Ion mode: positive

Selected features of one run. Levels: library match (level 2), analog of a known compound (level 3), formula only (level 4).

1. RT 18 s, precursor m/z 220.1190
70.065 = 1
72.081 = 1 "C4H10N+"
74.060 = 1 "C3H8NO+"
84.044 = 1
84.081 = 1 "C5H10N+"
86.096 = 3
101.060 = 1
136.062 = 3 "C5H6N5+ protonated adenine"
148.062 = 20 "C6H6N5+ from *CNc1nc[nH]c2ncnc1-2"
149.065 = 1
160.062 = 3 "C7H6N5+"
162.077 = 1
174.113 = 1
185.082 = 1 "C10H9N4+"
202.109 = 5 "C10H12N5+"
202.144 = 1
203.112 = 1
220.119 = 100 "C10H14N5O+ precursor"
Assignment: Best structure, with high confidence: Zeatin, CC(=CCNc1nc[nH]c2ncnc1-2)CO (C10H13N5O, [M+H]+). Class: Imidazopyrimidines.
Chance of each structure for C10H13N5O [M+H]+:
Zeatin, CC(=CCNc1nc[nH]c2ncnc1-2)CO 90%
not listed 10%

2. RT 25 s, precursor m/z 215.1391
55.055 = 5 "C4H7+"
70.065 = 27 "C4H8N+ pyrrolinium (proline/pyrrolidine immonium)"
72.081 = 100 "C4H10N+ valine immonium"
73.084 = 2
84.081 = 7 "C5H10N+"
114.055 = 2
116.071 = 100 "C5H10NO2+ from *N1CCCC1C(=O)O"
117.074 = 6
152.071 = 4
170.081 = 5 "C8H12NO3+"
170.118 = 5
198.077 = 5
199.108 = 2
215.139 = 15 "C10H19N2O3+ precursor"
Assignment: Neutral formula C10H18N2O3 ([M+H]+); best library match Valylproline, SMILES CC(C)C(N)C(=O)N1CCCC1C(=O)O. (Organic acids and derivatives > Carboxylic acids and derivatives)

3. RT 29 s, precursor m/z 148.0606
55.055 = 4
56.050 = 3 "C3H6N+"
79.054 = 9
84.045 = 100 "C4H6NO+"
84.081 = 6
85.048 = 5
102.055 = 33 "C4H8NO2+"
103.054 = 23
107.049 = 13
119.053 = 11
130.050 = 28 "C5H8NO3+"
130.087 = 4
131.049 = 4
148.061 = 7 "C5H10NO4+ precursor"
Assignment: Level 3: C5H9NO4 | [M+H]+ | glutamic acid or isomer | NC(CCC(=O)O)C(=O)O. (Carboxylic acids and derivatives)

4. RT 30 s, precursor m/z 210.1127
55.055 = 30 "C4H7+"
59.050 = 4 "C3H7O+"
70.065 = 6 "C4H8N+"
81.034 = 6 "C5H5O+"
83.049 = 10 "C5H7O+"
87.044 = 31 "C4H7O2+"
101.060 = 52 "C5H9O2+"
110.060 = 100 "C6H8NO+"
111.063 = 7
126.055 = 41 "C6H8NO2+"
147.048 = 5
149.060 = 4 "C9H9O2+"
164.071 = 7 "C9H10NO2+"
166.086 = 4
193.098 = 3
193.134 = 18
194.082 = 3
210.113 = 100 "C11H16NO3+ precursor"
Assignment: Composition C11H16NO3+; not identified further.
Chance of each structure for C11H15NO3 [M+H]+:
5-(4-methyl-2-oxo-1-pyridinyl)pentanoic acid, Cc1ccn(CCCCC(=O)O)c(=O)c1 6%
5-(3-methyl-2-oxo-1-pyridinyl)pentanoic acid, Cc1cccn(CCCCC(=O)O)c1=O 4%
not listed 90%

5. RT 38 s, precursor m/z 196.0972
70.065 = 5 "C4H8N+"
73.029 = 6 "C3H5O2+"
85.029 = 7 "C4H5O2+"
87.044 = 5 "C4H7O2+"
89.060 = 24 "C4H9O2+"
96.044 = 54 "C5H6NO+"
110.060 = 5 "C6H8NO+"
133.086 = 6
136.076 = 7 "C8H10NO+"
137.060 = 8 "C8H9O2+"
150.091 = 8 "C9H12NO+"
165.055 = 12 "C9H9O3+"
172.952 = 7
172.978 = 5
178.086 = 13 "C10H12NO2+"
180.065 = 5 "C9H10NO3+"
180.102 = 20
196.097 = 100 "C10H14NO3+ precursor"
Assignment: Tentative composition C10H14NO3+.

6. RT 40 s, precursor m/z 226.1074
55.055 = 14 "C4H7+"
70.065 = 29 "C4H8N+"
84.044 = 34 "C4H6NO+"
101.060 = 24 "C5H9O2+"
116.071 = 63 "C5H10NO2+"
126.055 = 44 "C6H8NO2+"
133.032 = 19
136.076 = 5 "C8H10NO+"
152.071 = 5 "C8H10NO2+"
180.066 = 13 "C9H10NO3+"
181.097 = 8
207.113 = 9
208.060 = 5
208.097 = 7 "C11H14NO3+"
209.092 = 6
210.076 = 9 "C10H12NO4+"
210.149 = 17
226.107 = 100 "C11H16NO4+ precursor"
Assignment: Composition C11H16NO4+; not identified further.

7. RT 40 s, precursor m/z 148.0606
56.050 = 3 "C3H6N+"
84.045 = 100 "C4H6NO+"
84.081 = 8
85.029 = 2 "C4H5O2+"
85.048 = 5
88.039 = 2
102.055 = 30 "C4H8NO2+"
105.034 = 5
130.050 = 31 "C5H8NO3+"
130.087 = 4
130.967 = 4
148.061 = 7 "C5H10NO4+ precursor"
Assignment: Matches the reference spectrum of glutamic acid. Formula C5H9NO4, ion [M+H]+, structure NC(CCC(=O)O)C(=O)O.

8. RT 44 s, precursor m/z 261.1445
70.065 = 13 "C4H8N+"
81.034 = 49 "C5H5O+"
84.044 = 54 "C4H6NO+"
84.081 = 11 "C5H10N+"
86.096 = 100 "C5H12N+"
101.071 = 25 "C4H9N2O+"
102.055 = 13 "C4H8NO2+"
128.107 = 15 "C7H14NO+"
129.066 = 23 "C5H9N2O2+"
132.102 = 95 "C6H14NO2+"
141.066 = 10 "C6H9N2O2+"
163.087 = 14 "C9H11N2O+"
197.129 = 76 "C10H17N2O2+"
198.113 = 11 "C10H16NO3+"
198.132 = 10
216.113 = 14
243.134 = 50 "C11H19N2O4+"
244.097 = 25
Assignment: Likely formula C11H20N2O5 ([M+H]+, ion C11H21N2O5+). Class: Carboxylic acids and derivatives.
Chance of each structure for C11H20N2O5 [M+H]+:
glutamylisoleucine, CCC(C)C(NC(=O)C(N)CCC(=O)O)C(=O)O 21%
Glu-Leu, CC(C)CC(NC(=O)C(N)CCC(=O)O)C(=O)O 8%
not listed 71%

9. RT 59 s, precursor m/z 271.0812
87.044 = 32 "C4H7O2+"
101.023 = 22 "C4H5O3+"
116.071 = 18
127.039 = 36 "C6H7O3+"
151.039 = 40 "C8H7O3+"
153.055 = 19 "C8H9O3+"
165.055 = 100 "C9H9O3+"
169.050 = 22 "C8H9O4+"
179.070 = 44 "C10H11O3+"
183.066 = 55 "C9H11O4+"
192.066 = 30
193.050 = 30 "C10H9O4+"
207.066 = 33 "C11H11O4+"
211.061 = 18 "C10H11O5+"
225.076 = 60 "C11H13O5+"
235.060 = 55 "C12H11O5+"
253.071 = 47 "C12H13O6+"
271.081 = 18 "C12H15O7+ precursor"
Assignment: Formula only (level 4): C12H14O7, [M+H]+.

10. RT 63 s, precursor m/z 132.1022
58.066 = 2
69.070 = 5 "C5H9+"
72.937 = 25
74.024 = 2
86.060 = 2
86.096 = 100 "C5H12N+"
87.100 = 6
90.948 = 7
106.992 = 3
113.964 = 19
122.019 = 7
125.003 = 4
132.102 = 14 "C6H14NO2+ precursor"
Assignment: Composition C6H14NO2+; not identified further. Class: Carboxylic acids and derivatives. Possibly formed in the source.

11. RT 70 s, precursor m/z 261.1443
70.066 = 6
84.044 = 30 "C4H6NO+"
86.060 = 7 "C4H8NO+"
86.096 = 100 "C5H12N+"
87.100 = 5
130.050 = 16 "C5H8NO3+"
132.102 = 59 "C6H14NO2+"
143.107 = 6
144.081 = 7
159.092 = 5
164.921 = 11
181.086 = 6
198.113 = 13 "C10H16NO3+"
216.033 = 14
227.091 = 6
244.119 = 15 "C11H18NO5+"
245.092 = 6
261.145 = 17 "C11H21N2O5+ precursor"
Assignment: Tentative: gamma-Glutamylleucine (C11H20N2O5, [M+H]+), C(C)(C)CC(NC(=O)CCC(N)C(=O)O)C(=O)O, or a close isomer. (Organic acids and derivatives / Carboxylic acids and derivatives)

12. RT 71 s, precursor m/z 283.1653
55.055 = 3 "C4H7+"
70.065 = 4 "C4H8N+"
72.081 = 6 "C4H10N+"
83.060 = 11 "C4H7N2+"
84.081 = 3 "C5H10N+"
86.096 = 4 "C5H12N+"
89.060 = 4
101.060 = 6 "C5H9O2+"
104.107 = 3 "C5H14NO+"
116.071 = 7 "C5H10NO2+"
140.071 = 8 "C7H10NO2+"
142.050 = 3 "C6H8NO3+"
164.920 = 4
183.113 = 14 "C9H15N2O2+"
239.149 = 3
266.101 = 4
266.138 = 3
283.165 = 100 "C14H23N2O4+ precursor"
Assignment: Tentative composition C14H23N2O4+.

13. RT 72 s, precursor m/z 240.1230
55.055 = 10 "C4H7+"
70.065 = 24 "C4H8N+"
84.081 = 14 "C5H10N+"
89.060 = 28 "C4H9O2+"
101.060 = 20 "C5H9O2+"
133.086 = 14 "C6H13O3+"
140.071 = 36 "C7H10NO2+"
148.076 = 10 "C9H10NO+"
163.075 = 15 "C10H11O2+"
176.107 = 11 "C11H14NO+"
180.102 = 11 "C10H14NO2+"
193.930 = 11
195.123 = 10
204.102 = 9 "C12H14NO2+"
222.076 = 10
222.112 = 15 "C12H16NO3+"
224.056 = 10
240.123 = 100 "C12H18NO4+ precursor"
Assignment: Likely formula C12H17NO4 ([M+H]+, ion C12H18NO4+).
Chance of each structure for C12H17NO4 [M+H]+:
1-(5-carboxypentyl)pyrraline, O=Cc1ccc(CO)n1CCCCCC(=O)O 6%
C=C1C=CC(C2CC(CO)C(O)C2O)=C(O)N1 4%
not listed 90%

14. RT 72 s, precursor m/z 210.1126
62.060 = 31 "C2H8NO+"
70.065 = 15 "C4H8N+"
87.044 = 11 "C4H7O2+"
105.034 = 49 "C7H5O+"
107.049 = 17 "C7H7O+"
121.065 = 12 "C8H9O+"
138.055 = 12 "C7H8NO2+"
149.060 = 100 "C9H9O2+"
150.055 = 11 "C8H8NO2+"
164.071 = 10 "C9H10NO2+"
166.050 = 9 "C8H8NO3+"
187.008 = 11
187.917 = 10
188.925 = 12
192.102 = 24 "C11H14NO2+"
193.930 = 27
194.045 = 20
210.113 = 63 "C11H16NO3+ precursor"
Assignment: Composition C11H16NO3+; not identified further.
Chance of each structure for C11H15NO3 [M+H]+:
NCCOC(=O)CCc1ccccc1O 6%
N-(2-hydroxyethyl)-3-(4-hydroxyphenyl)propanamide, O=C(CCc1ccc(O)cc1)NCCO 5%
N-(2-hydroxyethyl)-3-(2-hydroxyphenyl)propanamide, O=C(CCc1ccccc1O)NCCO 4%
not listed 85%

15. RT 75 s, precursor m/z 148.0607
84.045 = 100 "C4H6NO+"
84.081 = 9
85.048 = 4
87.044 = 5 "C4H7O2+"
88.953 = 4
89.940 = 7
97.008 = 11
102.055 = 35 "C4H8NO2+"
105.034 = 15
107.950 = 9
122.019 = 4
125.961 = 6
130.009 = 6
130.050 = 31 "C5H8NO3+"
130.087 = 4
130.967 = 15
131.086 = 3
148.061 = 9 "C5H10NO4+ precursor"
Assignment: Best structure, with high confidence: glutamic acid, NC(CCC(=O)O)C(=O)O (C5H9NO4, [M+H]+). Class: Carboxylic acids and derivatives.
Chance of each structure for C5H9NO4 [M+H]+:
glutamic acid, NC(CCC(=O)O)C(=O)O 93%
not listed 7%

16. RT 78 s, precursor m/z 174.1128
69.070 = 19 "C5H9+"
95.085 = 17 "C7H11+"
97.065 = 100 "C6H9O+"
98.068 = 11
100.112 = 16
106.992 = 25
111.081 = 13 "C7H11O+"
123.081 = 10
125.003 = 34
128.144 = 12
139.076 = 26 "C8H11O2+"
141.091 = 19
146.060 = 49
155.107 = 12
156.102 = 49 "C8H14NO2+"
156.139 = 12
158.003 = 10
174.113 = 10 "C8H16NO3+ precursor"
Assignment: Composition C8H16NO3+; not identified further.

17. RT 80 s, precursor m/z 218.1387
72.081 = 17 "C4H10N+"
85.065 = 11 "C5H9O+"
87.044 = 47 "C4H7O2+"
95.085 = 11 "C7H11+"
97.065 = 11 "C6H9O+"
109.101 = 16 "C8H13+"
125.060 = 18 "C7H9O2+"
137.096 = 12 "C9H13O+"
154.123 = 90 "C9H16NO+"
165.055 = 10
165.091 = 13 "C10H13O2+"
172.133 = 100 "C9H18NO2+"
172.943 = 11
172.952 = 26
173.137 = 12
183.102 = 13 "C10H15O3+"
200.128 = 23 "C10H18NO3+"
218.139 = 12 "C10H20NO4+ precursor"
Assignment: Composition C10H20NO4+; not identified further. Class: Carboxylic acids and derivatives.

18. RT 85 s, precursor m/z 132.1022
69.070 = 4 "C5H9+"
72.081 = 2
72.937 = 30
74.024 = 3
86.096 = 100 "C5H12N+"
87.100 = 7
90.948 = 8
97.008 = 2
99.003 = 5
106.992 = 4
113.964 = 27
122.019 = 8
125.003 = 4
132.102 = 6 "C6H14NO2+ precursor"
Assignment: Composition C6H14NO2+; not identified further. Class: Carboxylic acids and derivatives. Possibly formed in the source.

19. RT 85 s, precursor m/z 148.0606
73.065 = 4 "C4H9O+"
84.044 = 100 "C4H6NO+"
84.081 = 8
85.048 = 4
88.953 = 9
89.940 = 10
97.008 = 11
102.055 = 34 "C4H8NO2+"
105.034 = 15
107.950 = 10
120.024 = 4
125.961 = 7
130.009 = 7
130.050 = 25 "C5H8NO3+"
130.087 = 5
130.967 = 17
131.086 = 6
132.004 = 5
Assignment: Best structure, with high confidence: glutamic acid, NC(CCC(=O)O)C(=O)O (C5H9NO4, [M+H]+). Class: Carboxylic acids and derivatives.
Chance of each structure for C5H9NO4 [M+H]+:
glutamic acid, NC(CCC(=O)O)C(=O)O 92%
not listed 8%

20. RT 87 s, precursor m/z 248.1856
85.065 = 73 "C5H9O+"
107.086 = 22 "C8H11+"
109.065 = 13 "C7H9O+"
120.081 = 14
121.076 = 18
121.101 = 16 "C9H13+"
139.039 = 13
139.076 = 12
149.096 = 17 "C10H13O+"
160.076 = 22
167.070 = 15
167.107 = 100 "C10H15O2+"
185.117 = 27 "C10H17O3+"
195.102 = 12
202.087 = 19
203.119 = 16
224.927 = 34
230.048 = 16
Assignment: Likely formula C12H22O4 ([M+NH4]+, ion C12H26NO4+).

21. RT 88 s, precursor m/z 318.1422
61.080 = 4
72.081 = 13 "C4H10N+"
78.056 = 4 "C2H8NO2+"
84.081 = 10 "C5H10N+"
86.096 = 11 "C5H12N+"
93.953 = 6
120.081 = 7 "C8H10N+"
139.009 = 5
139.039 = 20 "C7H7O3+"
179.083 = 5
180.160 = 5
212.212 = 5
221.825 = 6
271.983 = 5
275.137 = 7 "C13H20N2NaO3+"
318.143 = 100 "C14H21N3NaO4+ precursor"
Assignment: Composition C14H21N3NaO4+; not identified further. Another ion of the same compound would help confirm this.

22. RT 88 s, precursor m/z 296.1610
70.065 = 100 "C4H8N+"
72.081 = 12 "C4H10N+"
86.097 = 29 "C5H12N+"
97.076 = 14 "C5H9N2+"
101.060 = 11 "C5H9O2+"
107.049 = 60 "C7H7O+"
113.071 = 13 "C5H9N2O+"
114.055 = 22 "C5H8NO2+"
120.081 = 24 "C8H10N+"
131.082 = 38 "C5H11N2O2+"
136.076 = 79 "C8H10NO+"
137.079 = 17
177.103 = 13 "C10H13N2O+"
180.048 = 14
197.129 = 23 "C10H17N2O2+"
218.117 = 47 "C13H16NO2+"
279.134 = 74 "C14H19N2O4+"
280.100 = 13
Assignment: Composition C14H22N3O4+; not identified further.

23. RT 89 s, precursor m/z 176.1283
55.935 = 8
81.070 = 8 "C6H9+"
88.968 = 7
95.086 = 15 "C7H11+"
97.008 = 5
97.065 = 16 "C6H9O+"
106.992 = 13
123.081 = 27 "C8H11O+"
125.003 = 20
128.951 = 26
131.975 = 6
135.946 = 7
141.091 = 100 "C8H13O2+"
142.095 = 11
146.962 = 14
153.956 = 4
158.003 = 7
172.953 = 5
Assignment: Likely formula C8H14O3 ([M+NH4]+, ion C8H18NO3+).
Chance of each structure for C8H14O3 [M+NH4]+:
5-ethyl-5-[(1R)-1-hydroxyethyl]oxolan-2-one, CCC1(C(C)O)CCC(=O)O1 5%
4-ethyl-5-oxohexanoic acid, CCC(CCC(=O)O)C(C)=O 5%
6-(1-hydroxyethyl)-5-methyloxan-2-one, CC(O)C1OC(=O)CCC1C 4%
not listed 86%

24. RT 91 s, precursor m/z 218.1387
85.065 = 5 "C5H9O+"
93.070 = 4 "C7H9+"
95.086 = 5 "C7H11+"
97.065 = 3
99.044 = 35 "C5H7O2+"
119.086 = 4 "C9H11+"
123.081 = 6 "C8H11O+"
127.076 = 7 "C7H11O2+"
137.096 = 5 "C9H13O+"
141.091 = 5 "C8H13O2+"
147.081 = 3
155.107 = 16 "C9H15O2+"
165.091 = 25 "C10H13O2+"
166.095 = 4
167.107 = 4
172.952 = 5
183.102 = 100 "C10H15O3+"
184.105 = 11
Assignment: Likely formula C10H16O4 ([M+NH4]+, ion C10H20NO4+).
Chance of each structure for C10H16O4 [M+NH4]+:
6,9-dioxo-decanoic acid, CC(=O)CCC(=O)CCCCC(=O)O 18%
not listed 82%

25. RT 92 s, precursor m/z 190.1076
60.045 = 5
81.070 = 19 "C6H9+"
105.963 = 8
109.065 = 14 "C7H9O+"
111.044 = 12 "C6H7O2+"
116.966 = 5
127.076 = 24 "C7H11O2+"
128.019 = 5
130.050 = 7
137.060 = 100 "C8H9O2+"
138.063 = 8
139.982 = 8
155.070 = 47 "C8H11O3+"
162.055 = 28
167.977 = 14
173.081 = 92 "C8H13O4+"
174.085 = 8
190.107 = 6 "C8H16NO4+ precursor"
Assignment: Likely formula C8H12O4 ([M+NH4]+, ion C8H16NO4+).

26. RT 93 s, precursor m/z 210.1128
69.070 = 5 "C5H9+"
70.065 = 2 "C4H8N+"
73.029 = 1 "C3H5O2+"
73.065 = 2 "C4H9O+"
86.097 = 2 "C5H12N+"
87.044 = 2 "C4H7O2+"
96.044 = 29 "C5H6NO+"
97.048 = 2
99.044 = 2 "C5H7O2+"
105.034 = 11 "C7H5O+"
149.060 = 17 "C9H9O2+"
165.102 = 2
184.097 = 1 "C9H14NO3+"
187.917 = 3
192.102 = 2 "C11H14NO2+"
193.098 = 3
193.931 = 3
210.113 = 100 "C11H16NO3+ precursor"
Assignment: Composition C11H16NO3+; not identified further.

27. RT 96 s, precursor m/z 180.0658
70.942 = 3
79.054 = 6 "C6H7+"
80.050 = 6 "C5H6N+"
85.028 = 6 "C4H5O2+"
105.034 = 4
106.065 = 20 "C7H8N+"
108.044 = 100 "C6H6NO+"
109.048 = 6
111.968 = 27
127.039 = 3
129.979 = 5
134.060 = 41 "C8H8NO+"
135.064 = 4
139.964 = 5
152.071 = 44 "C8H10NO2+"
153.074 = 4
157.974 = 3
180.066 = 7 "C9H10NO3+ precursor"
Assignment: Composition C9H10NO3+; not identified further.
Chance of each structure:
2-[2-formyl-5-(hydroxymethyl)pyrrol-1-yl]propanoic acid, CC(C(=O)O)n1c(C=O)ccc1CO as [M+H-H2O]+ (in silico) 9%
CC1C(=O)OCc2ccc(C=O)n21 as [M+H]+ 8%
not listed 83%

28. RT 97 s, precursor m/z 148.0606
73.065 = 6 "C4H9O+"
84.044 = 100 "C4H6NO+"
84.081 = 7
88.953 = 7
89.940 = 12
91.054 = 5
97.008 = 13
102.055 = 29 "C4H8NO2+"
105.034 = 21
107.950 = 14
120.024 = 9
122.020 = 7
125.961 = 9
130.008 = 10
130.050 = 24 "C5H8NO3+"
130.967 = 26
131.086 = 5
148.061 = 13 "C5H10NO4+ precursor"
Assignment: Best structure, with high confidence: glutamic acid, NC(CCC(=O)O)C(=O)O (C5H9NO4, [M+H]+). Class: Carboxylic acids and derivatives.
Chance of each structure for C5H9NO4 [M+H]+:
glutamic acid, NC(CCC(=O)O)C(=O)O 92%
not listed 8%

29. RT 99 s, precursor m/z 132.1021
69.070 = 6 "C5H9+"
72.081 = 2
72.937 = 31
86.096 = 100 "C5H12N+"
87.100 = 7
90.903 = 3
90.948 = 9
97.008 = 2
99.003 = 5
106.992 = 4
113.964 = 24
122.019 = 11
125.003 = 3
132.102 = 4 "C6H14NO2+ precursor"
Assignment: Likely formula C6H13NO2 ([M+H]+, ion C6H14NO2+). Class: Carboxylic acids and derivatives.
Chance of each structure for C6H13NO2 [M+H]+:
Leucine, CC(C)CC(N)C(=O)O 23%
Isoleucine, CCC(C)C(N)C(=O)O 12%
Norleucine, CCCCC(N)C(=O)O 5%
not listed 60%
